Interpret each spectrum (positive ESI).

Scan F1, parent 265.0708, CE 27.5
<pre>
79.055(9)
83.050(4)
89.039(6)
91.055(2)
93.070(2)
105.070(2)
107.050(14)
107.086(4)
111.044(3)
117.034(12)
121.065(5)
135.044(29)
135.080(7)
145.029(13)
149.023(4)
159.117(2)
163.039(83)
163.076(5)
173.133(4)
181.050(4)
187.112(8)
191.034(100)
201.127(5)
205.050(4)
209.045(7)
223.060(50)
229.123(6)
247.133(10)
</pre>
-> The ion is C13H13O6+.
Annotated peaks: 79.055: C6H7+ | 89.039: C7H5+ | 107.050: C7H7O+ | 117.034: C8H5O+ | 121.065: C8H9O+ | 135.044: C8H7O2+ | 135.080: C9H11O+ | 145.029: C9H5O2+ | 149.023: C8H5O3+ | 163.039: C9H7O3+ | 163.076: C10H11O2+ | 191.034: C10H7O4+ (C3H6O2 lost) | 209.045: C10H9O5+ (C3H4O lost) | 223.060: C11H11O5+ (C2H2O lost)

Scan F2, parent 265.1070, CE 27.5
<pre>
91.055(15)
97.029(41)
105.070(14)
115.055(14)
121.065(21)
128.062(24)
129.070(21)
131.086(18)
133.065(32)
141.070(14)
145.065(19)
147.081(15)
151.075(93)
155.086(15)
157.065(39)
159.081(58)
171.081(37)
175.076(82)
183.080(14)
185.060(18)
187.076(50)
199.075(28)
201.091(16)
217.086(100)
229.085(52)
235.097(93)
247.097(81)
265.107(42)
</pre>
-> The ion is C14H17O5+.
Annotated peaks: 91.055: C7H7+ | 97.029: C5H5O2+ | 105.070: C8H9+ | 115.055: C9H7+ | 121.065: C8H9O+ | 128.062: C10H8+• | 129.070: C10H9+ | 131.086: C10H11+ | 133.065: C9H9O+ | 141.070: C11H9+ | 145.065: C10H9O+ | 147.081: C10H11O+ | 151.075: C9H11O2+ | 155.086: C12H11+ | 157.065: C11H9O+ | 159.081: C11H11O+ | 171.081: C12H11O+ (C2H6O4 lost) | 175.076: C11H11O2+ (C3H6O3 lost) | 183.080: C13H11O+ (CH6O4 lost) | 185.060: C12H9O2+ (C2H8O3 lost) | 187.076: C12H11O2+ (C2H6O3 lost) | 199.075: C13H11O2+ (CH6O3 lost) | 201.091: C13H13O2+ (CH2O2 + H2O lost) | 217.086: C13H13O3+ (CH4O2 lost) | 229.085: C14H13O3+ (2 H2O lost) | 235.097: C13H15O4+ (CH2O lost) | 247.097: C14H15O4+ (H2O lost) | 265.107: C14H17O5+ (precursor)

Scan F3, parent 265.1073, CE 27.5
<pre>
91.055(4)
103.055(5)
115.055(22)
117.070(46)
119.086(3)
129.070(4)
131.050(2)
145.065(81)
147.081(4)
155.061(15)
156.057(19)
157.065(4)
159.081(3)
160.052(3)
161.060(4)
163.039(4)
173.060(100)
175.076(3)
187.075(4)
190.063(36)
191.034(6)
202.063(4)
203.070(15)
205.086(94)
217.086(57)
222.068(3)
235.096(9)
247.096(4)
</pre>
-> The ion is C14H17O5+.
Annotated peaks: 103.055: C8H7+ | 115.055: C9H7+ | 117.070: C9H9+ | 145.065: C10H9O+ | 147.081: C10H11O+ | 156.057: C11H8O+• | 173.060: C11H9O2+ (C3H8O3 lost) | 190.063: C11H10O3+• | 191.034: C10H7O4+ (C4H10O lost) | 203.070: C12H11O3+ (C2H6O2 lost) | 205.086: C12H13O3+ (C2H4O2 lost) | 217.086: C13H13O3+ (CH4O2 lost) | 247.096: C14H15O4+ (H2O lost)

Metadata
Organism listed for the study: Osmanthus fragrans
Acquired on: Q Exactive
Dataset: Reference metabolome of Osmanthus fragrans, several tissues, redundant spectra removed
